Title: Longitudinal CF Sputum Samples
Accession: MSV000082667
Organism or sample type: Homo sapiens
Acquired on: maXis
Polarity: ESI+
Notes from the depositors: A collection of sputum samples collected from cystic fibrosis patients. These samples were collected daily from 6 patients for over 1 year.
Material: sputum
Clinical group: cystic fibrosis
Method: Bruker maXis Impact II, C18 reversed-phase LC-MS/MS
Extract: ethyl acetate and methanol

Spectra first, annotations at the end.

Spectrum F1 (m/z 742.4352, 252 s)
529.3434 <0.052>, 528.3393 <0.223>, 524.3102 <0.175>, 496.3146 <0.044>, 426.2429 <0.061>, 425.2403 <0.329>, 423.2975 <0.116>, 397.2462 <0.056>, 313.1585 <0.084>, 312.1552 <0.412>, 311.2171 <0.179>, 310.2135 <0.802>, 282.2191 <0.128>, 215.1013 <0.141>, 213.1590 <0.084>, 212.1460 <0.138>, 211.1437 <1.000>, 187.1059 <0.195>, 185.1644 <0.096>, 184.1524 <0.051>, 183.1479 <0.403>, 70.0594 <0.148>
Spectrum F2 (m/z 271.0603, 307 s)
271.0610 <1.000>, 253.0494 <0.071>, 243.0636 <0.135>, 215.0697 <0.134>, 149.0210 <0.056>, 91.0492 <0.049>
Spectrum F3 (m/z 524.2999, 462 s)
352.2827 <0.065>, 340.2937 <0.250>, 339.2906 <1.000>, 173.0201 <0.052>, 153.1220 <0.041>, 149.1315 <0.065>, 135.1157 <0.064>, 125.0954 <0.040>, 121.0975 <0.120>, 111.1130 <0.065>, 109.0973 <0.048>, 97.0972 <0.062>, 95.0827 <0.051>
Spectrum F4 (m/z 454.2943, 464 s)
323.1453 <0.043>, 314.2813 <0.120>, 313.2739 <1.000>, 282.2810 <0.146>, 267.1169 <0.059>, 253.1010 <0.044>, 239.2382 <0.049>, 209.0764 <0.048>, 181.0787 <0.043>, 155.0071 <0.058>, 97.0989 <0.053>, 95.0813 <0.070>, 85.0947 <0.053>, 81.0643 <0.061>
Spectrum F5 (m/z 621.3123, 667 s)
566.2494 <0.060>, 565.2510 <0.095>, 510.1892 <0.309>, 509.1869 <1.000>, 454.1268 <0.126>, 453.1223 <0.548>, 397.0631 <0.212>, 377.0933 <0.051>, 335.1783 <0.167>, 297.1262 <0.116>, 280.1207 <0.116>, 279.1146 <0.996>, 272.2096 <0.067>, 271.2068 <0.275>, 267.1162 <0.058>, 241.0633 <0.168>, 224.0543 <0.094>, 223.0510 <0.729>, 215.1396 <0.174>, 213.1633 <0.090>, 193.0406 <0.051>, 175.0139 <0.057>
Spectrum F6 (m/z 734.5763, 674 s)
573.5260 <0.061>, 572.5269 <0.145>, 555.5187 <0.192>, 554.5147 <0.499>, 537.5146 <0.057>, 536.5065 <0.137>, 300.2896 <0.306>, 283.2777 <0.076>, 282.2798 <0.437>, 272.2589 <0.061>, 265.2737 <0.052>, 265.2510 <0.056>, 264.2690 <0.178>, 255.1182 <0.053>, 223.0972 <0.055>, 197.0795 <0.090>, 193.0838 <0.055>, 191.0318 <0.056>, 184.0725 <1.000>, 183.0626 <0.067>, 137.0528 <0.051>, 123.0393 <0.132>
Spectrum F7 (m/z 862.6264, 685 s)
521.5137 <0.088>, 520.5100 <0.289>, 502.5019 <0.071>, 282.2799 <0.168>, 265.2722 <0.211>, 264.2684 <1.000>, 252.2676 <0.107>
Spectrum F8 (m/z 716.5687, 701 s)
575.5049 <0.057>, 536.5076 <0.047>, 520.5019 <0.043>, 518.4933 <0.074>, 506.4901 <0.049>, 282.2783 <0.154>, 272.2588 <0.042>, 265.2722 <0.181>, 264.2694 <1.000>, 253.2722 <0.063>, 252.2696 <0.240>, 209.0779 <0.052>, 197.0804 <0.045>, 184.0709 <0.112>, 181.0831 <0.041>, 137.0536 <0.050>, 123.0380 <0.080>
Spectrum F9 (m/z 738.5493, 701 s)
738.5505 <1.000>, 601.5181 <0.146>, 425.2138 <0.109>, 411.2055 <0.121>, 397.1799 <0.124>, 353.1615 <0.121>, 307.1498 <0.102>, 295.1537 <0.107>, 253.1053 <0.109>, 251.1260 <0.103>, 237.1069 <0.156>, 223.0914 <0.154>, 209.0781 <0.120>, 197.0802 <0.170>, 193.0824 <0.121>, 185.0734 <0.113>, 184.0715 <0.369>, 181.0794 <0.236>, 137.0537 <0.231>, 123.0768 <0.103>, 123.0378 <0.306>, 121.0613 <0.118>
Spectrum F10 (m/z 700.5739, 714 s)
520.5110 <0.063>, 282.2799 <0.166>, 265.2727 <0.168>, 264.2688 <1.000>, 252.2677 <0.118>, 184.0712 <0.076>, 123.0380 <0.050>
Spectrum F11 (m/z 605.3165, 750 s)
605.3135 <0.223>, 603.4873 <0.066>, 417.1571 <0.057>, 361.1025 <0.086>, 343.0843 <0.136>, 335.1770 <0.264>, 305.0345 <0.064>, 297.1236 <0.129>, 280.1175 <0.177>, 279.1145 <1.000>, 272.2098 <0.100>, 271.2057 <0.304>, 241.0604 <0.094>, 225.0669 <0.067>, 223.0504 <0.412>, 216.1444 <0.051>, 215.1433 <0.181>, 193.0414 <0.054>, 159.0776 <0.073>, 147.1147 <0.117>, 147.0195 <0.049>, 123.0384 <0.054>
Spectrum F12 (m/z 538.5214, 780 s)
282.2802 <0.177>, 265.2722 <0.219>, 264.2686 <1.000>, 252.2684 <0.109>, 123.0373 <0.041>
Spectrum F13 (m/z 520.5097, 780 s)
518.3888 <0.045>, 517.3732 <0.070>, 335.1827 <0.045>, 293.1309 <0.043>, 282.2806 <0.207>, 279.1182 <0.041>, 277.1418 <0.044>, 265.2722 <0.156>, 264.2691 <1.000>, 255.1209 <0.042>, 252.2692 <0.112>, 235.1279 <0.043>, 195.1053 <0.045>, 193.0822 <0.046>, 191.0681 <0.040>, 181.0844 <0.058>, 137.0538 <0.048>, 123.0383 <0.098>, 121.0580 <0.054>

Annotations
F1 (742.4352): Likely formula C34H59N7O11 ([M+H]+, ion C34H60N7O11+).
Peak formulas, by exact mass: 183.1479 C10H19N2O+ | 185.1644 C10H21N2O+ | 211.1437 C11H19N2O2+ | 213.1590 C11H21N2O2+ | 215.1013 C9H15N2O4+ | 425.2403 C20H33N4O6+ | 496.3146 C24H42N5O6+
F2 (271.0603): Composition C15H11O5+; not identified further.
Peak formulas, by exact mass: 215.0697 C13H11O3+ (C2O2 lost) | 243.0636 C14H11O4+ (CO lost) | 253.0494 C15H9O4+ (H2O lost) | 271.0610 precursor
F3 (524.2999): Composition C24H47NO9P+; not identified further.
Peak formulas, by exact mass: 125.0954 C8H13O+ | 135.1157 C10H15+ | 149.1315 C11H17+ | 173.0201 C3H10O6P+ | 339.2906 C21H39O3+ (C3H8NO6P lost) | 352.2827 C21H38NO3+ (C3H9O6P lost)
F4 (454.2943): LPE 16:0, C21H44NO7P, [M+H]+; lysophosphatidylethanolamine by its class-specific fragments.
Peak formulas, by exact mass: 313.2739 C19H37O3+ (C2H8NO4P lost)
F5 (621.3123): Likely formula C33H50O7P2 ([M+H]+, ion C33H51O7P2+). Likely class: Benzene and substituted derivatives.
Candidates for C33H50O7P2 [M+H]+, with the chance of each: CC(C)(C)c1ccc(OP2OCC3(CO2)COP(=O)(Oc2ccc(C(C)(C)C)cc2C(C)(C)C)OC3)c(C(C)(C)C)c1 (0.30) | CC(C)(C)c1ccc(OP2(=O)OCC3(CO2)COP(=O)(c2ccc(C(C)(C)C)cc2C(C)(C)C)OC3)c(C(C)(C)C)c1 (in silico) (0.04) | something else (0.66)
Peak formulas, by exact mass: 213.1633 C16H21+ | 223.0510 C11H12O3P+ | 267.1162 C21H15+ | 297.1262 C22H17O+ | 453.1223 C21H27O7P2+ (C12H24 lost) | 509.1869 C25H35O7P2+ (C8H16 lost)
F6 (734.5763): Not annotated.
F7 (862.6264): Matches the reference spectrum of Hex2Cer 18:1;O2/16:0: C46H87NO13, ion [M+H]+.
Peak formulas, by exact mass: 252.2676 C17H34N+ | 264.2684 C18H34N+ | 282.2799 C18H36NO+ | 520.5100 C34H66NO2+
F8 (716.5687): Tentative: HexCer 34:1;O3 (C40H77NO9, [M+H]+).
Peak formulas, by exact mass: 264.2694 C18H34N+ | 272.2588 C16H34NO2+ | 282.2783 C18H36NO+ | 506.4901 C33H64NO2+
F9 (738.5493): Lipid: PC O-34:5 (C42H76NO7P, [M+H]+).
Peak formulas, by exact mass: 184.0715 C9H12O4+• | 197.0802 C10H13O4+ | 251.1260 C14H19O4+ | 601.5181 C39H69O4+ (C3H8NO3P lost)
F10 (700.5739): [M+H]+ of HexCer 18:1;O2/16:0, C40H77NO8 (rule-based lipid annotation).
Peak formulas, by exact mass: 252.2677 C17H34N+ | 264.2688 C18H34N+ | 282.2799 C18H36NO+
F11 (605.3165): Tentative: Bis (2,4-di-tert-butylphenyl) pentaerythritol diphosphite (C33H50O6P2, [M+H]+), C(C)(C)(C)c1cc(C(C)(C)C)ccc1OP1OCC2(CO1)COP(Oc1ccc(C(C)(C)C)cc1C(C)(C)C)OC2, or a close isomer.
Peak formulas, by exact mass: 215.1433 C15H19O+ | 223.0504 C11H12O3P+ | 271.2057 C19H27O+ | 335.1770 C19H28O3P+ | 605.3135 precursor
F12 (538.5214): Cer 18:1;O2/16:0, C34H67NO3, [M+H]+; ceramide by its class-specific fragments.
Peak formulas, by exact mass: 252.2684 C17H34N+ | 264.2686 C18H34N+ | 282.2802 C18H36NO+
F13 (520.5097): Cer 18:1;O2/16:0, C34H67NO3, [M+H-H2O]+; ceramide by its class-specific fragments. Double-bond positions are not determined.
Peak formulas, by exact mass: 252.2692 C17H34N+ | 264.2691 C18H34N+
